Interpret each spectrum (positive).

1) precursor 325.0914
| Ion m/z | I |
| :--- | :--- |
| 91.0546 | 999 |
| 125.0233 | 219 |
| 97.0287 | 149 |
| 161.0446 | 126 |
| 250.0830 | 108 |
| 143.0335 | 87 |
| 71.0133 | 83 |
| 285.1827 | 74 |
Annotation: Ion formula probably C15H17O8+. (p = 0.71). RT 125 s.
Assigned peaks: 161.0446 = C6H9O5+ | 143.0335 = C6H7O4+ | 125.0233 = C6H5O3+ | 97.0287 = C5H5O2+ | 91.0546 = C7H7+ | 71.0133 = C3H3O2+

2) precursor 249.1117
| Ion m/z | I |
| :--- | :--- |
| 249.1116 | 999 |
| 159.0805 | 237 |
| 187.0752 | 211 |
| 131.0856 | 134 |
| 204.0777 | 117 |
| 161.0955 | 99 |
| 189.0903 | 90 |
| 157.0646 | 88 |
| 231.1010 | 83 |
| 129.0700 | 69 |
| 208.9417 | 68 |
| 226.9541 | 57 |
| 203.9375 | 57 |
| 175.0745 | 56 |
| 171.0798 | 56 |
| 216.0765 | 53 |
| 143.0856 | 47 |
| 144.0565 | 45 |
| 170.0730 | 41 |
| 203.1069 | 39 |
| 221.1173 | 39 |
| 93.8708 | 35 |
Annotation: Ion formula C14H17O4+; adduct and structure open. (p = 1.00). RT 146 s.
Assigned peaks: 249.1116 = precursor | 221.1173 = C13H17O3+ (loss of CO) | 204.0777 = C12H12O3+• | 203.1069 = C13H15O2+ (loss of CH2O2) | 187.0752 = C12H11O2+ (loss of C2H6O2) | 171.0798 = C12H11O+ (loss of C2H6O3) | 170.0730 = C12H10O+• | 161.0955 = C11H13O+ (loss of C3H4O3) | 159.0805 = C11H11O+ (loss of C3H6O3) | 157.0646 = C11H9O+ (loss of C3H8O3) | 144.0565 = C10H8O+• | 143.0856 = C11H11+ | 131.0856 = C10H11+ | 129.0700 = C10H9+

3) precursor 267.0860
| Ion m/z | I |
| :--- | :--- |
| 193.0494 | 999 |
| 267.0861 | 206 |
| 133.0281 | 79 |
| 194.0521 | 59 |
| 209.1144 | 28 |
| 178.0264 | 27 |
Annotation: Likely formula C13H14O6 ([M+H]+, ion C13H15O6+). Class: Coumarins and derivatives. (p = 0.99). RT 149 s.
Candidates for C13H14O6 [M+H]+, with the chance of each: COc1cc2ccc(=O)oc2cc1OCC(O)CO (in silico) 18% | other 82%
Assigned peaks: 267.0861 = precursor | 193.0494 = C10H9O4+ (loss of C3H6O2) | 133.0281 = C8H5O2+

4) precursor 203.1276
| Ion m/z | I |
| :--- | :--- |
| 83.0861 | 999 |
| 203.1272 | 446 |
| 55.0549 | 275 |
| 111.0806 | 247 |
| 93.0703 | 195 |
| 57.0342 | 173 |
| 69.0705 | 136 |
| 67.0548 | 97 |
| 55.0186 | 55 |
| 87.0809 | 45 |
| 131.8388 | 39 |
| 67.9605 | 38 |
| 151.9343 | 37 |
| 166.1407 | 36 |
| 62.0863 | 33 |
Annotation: Ion formula C10H19O4+; adduct and structure open. (p = 1.00). RT 127 s.
Candidates, with the chance of each: O=C(CCCCCCO)OCC(O)CO as [M+H-H2O]+ (in silico) 11% | 2,3-dihydroxypropyl hept-4-enoate, CCC=CCCC(=O)OCC(O)CO as [M+H]+ 4% | other 85%
Assigned peaks: 203.1272 = precursor | 111.0806 = C7H11O+ (loss of C3H8O3) | 93.0703 = C7H9+ | 87.0809 = C5H11O+ | 83.0861 = C6H11+ | 69.0705 = C5H9+ | 67.0548 = C5H7+ | 57.0342 = C3H5O+ | 55.0549 = C4H7+ | 55.0186 = C3H3O+

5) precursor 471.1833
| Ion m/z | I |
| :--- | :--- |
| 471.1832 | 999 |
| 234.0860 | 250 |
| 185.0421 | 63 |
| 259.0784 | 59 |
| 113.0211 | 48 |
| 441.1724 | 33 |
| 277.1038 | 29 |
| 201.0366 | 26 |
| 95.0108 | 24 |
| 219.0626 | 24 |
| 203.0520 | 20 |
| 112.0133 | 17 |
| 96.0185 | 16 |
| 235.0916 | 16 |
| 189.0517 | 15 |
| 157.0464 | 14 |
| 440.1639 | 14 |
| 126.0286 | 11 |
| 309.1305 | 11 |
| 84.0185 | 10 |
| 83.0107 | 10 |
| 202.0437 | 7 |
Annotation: Likely formula C20H32O11 ([M+Na]+, ion C20H32NaO11+). Class: Benzene and substituted derivatives. (p = 1.00). RT 148 s.
Candidates for C20H32O11 [M+Na]+, with the chance of each: COc1cc(CCCO)cc(OC)c1OC(CO)COC1OC(CO)C(O)C(O)C1O (in silico) 19% | COc1cc(OC(CO)COC2OC(CO)C(O)C(O)C2O)c(OC)cc1CCCO 13% | other 68%
Assigned peaks: 471.1832 = precursor | 234.0860 = C11H15NaO4+• | 219.0626 = C10H12NaO4+ | 201.0366 = C6H10NaO6+ | 189.0517 = C9H10NaO3+ | 185.0421 = C6H10NaO5+ | 113.0211 = C3H6NaO3+ | 95.0108 = C3H4NaO2+ | 83.0107 = C2H4NaO2+

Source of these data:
Mass spectrometer: Q Exactive
Run type: blank
Method: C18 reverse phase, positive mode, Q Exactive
Title: ONR Primary - Stool and Plasma
Accession: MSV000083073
